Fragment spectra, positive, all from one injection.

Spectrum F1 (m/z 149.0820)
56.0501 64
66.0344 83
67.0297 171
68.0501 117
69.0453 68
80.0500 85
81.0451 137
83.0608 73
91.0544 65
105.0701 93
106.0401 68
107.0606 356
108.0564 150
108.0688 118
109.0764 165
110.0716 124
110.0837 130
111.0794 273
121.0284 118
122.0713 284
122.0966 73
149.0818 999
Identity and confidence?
Ion formula C7H9N4+; adduct and structure open. It comes off at 213 s.
Annotated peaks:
  56.0501 = C3H6N+ loss of C4H3N3
  66.0344 = C4H4N+ loss of C3H5N3
  67.0297 = C3H3N2+ loss of C4H6N2
  68.0501 = C4H6N+ loss of C3H3N3
  69.0453 = C3H5N2+ loss of C4H4N2
  80.0500 = C5H6N+ loss of C2H3N3
  81.0451 = C4H5N2+ loss of C3H4N2
  83.0608 = C4H7N2+ loss of C3H2N2
  106.0401 = C5H4N3+ loss of C2H5N
  107.0606 = C6H7N2+ loss of CH2N2
  108.0564 = C5H6N3+ loss of C2H3N
  108.0688 = C6H8N2+•
  109.0764 = C6H9N2+ loss of CN2
  110.0716 = C5H8N3+ loss of C2HN
  122.0713 = C6H8N3+ loss of HCN
  149.0818 = precursor

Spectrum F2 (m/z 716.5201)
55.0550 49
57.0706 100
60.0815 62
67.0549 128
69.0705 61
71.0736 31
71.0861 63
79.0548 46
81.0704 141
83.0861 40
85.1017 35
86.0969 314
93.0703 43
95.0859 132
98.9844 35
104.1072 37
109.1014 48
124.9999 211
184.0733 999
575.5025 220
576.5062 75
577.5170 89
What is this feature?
Ion formula C39H75NO8P+; adduct and structure open. It comes off at 212 s.
Annotated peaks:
  55.0550 = C4H7+
  57.0706 = C4H9+
  60.0815 = C3H10N+
  67.0549 = C5H7+
  69.0705 = C5H9+
  71.0861 = C5H11+
  79.0548 = C6H7+
  81.0704 = C6H9+
  83.0861 = C6H11+
  86.0969 = C5H12N+
  93.0703 = C7H9+
  95.0859 = C7H11+
  109.1014 = C8H13+
  124.9999 = C2H6O4P+
  184.0733 = C5H15NO4P+
  575.5025 = C37H67O4+ loss of C2H8NO4P

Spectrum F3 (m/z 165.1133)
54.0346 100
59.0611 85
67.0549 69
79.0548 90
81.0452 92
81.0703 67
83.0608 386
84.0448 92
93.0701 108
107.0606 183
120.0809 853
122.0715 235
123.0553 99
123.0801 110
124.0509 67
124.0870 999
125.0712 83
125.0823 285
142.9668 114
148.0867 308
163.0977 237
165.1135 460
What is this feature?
Ion formula C8H13N4+; adduct and structure open. It comes off at 207 s.
Annotated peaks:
  54.0346 = C3H4N+ loss of C5H9N3
  59.0611 = C2H7N2+ loss of C6H6N2
  67.0549 = C5H7+ loss of C3H6N4
  79.0548 = C6H7+ loss of C2H6N4
  81.0452 = C4H5N2+ loss of C4H8N2
  81.0703 = C6H9+ loss of C2H4N4
  83.0608 = C4H7N2+ loss of C4H6N2
  107.0606 = C6H7N2+ loss of C2H6N2
  122.0715 = C6H8N3+ loss of C2H5N
  123.0801 = C6H9N3+•
  124.0870 = C6H10N3+ loss of C2H3N
  125.0823 = C5H9N4+ loss of C3H4
  148.0867 = C8H10N3+ loss of NH3
  165.1135 = precursor

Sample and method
Organism or sample type: Mus musculus
Acquired on: Q Exactive
Study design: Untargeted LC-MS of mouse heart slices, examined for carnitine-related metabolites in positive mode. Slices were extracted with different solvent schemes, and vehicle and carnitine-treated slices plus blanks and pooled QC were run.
Treatment: carnitine
Extract: methanol-water (1:1)
Latitude and longitude as deposited: 35.19 N, 97.44 W
Material: heart slices
Method: C8 column, positive mode, Q Exactive
Study: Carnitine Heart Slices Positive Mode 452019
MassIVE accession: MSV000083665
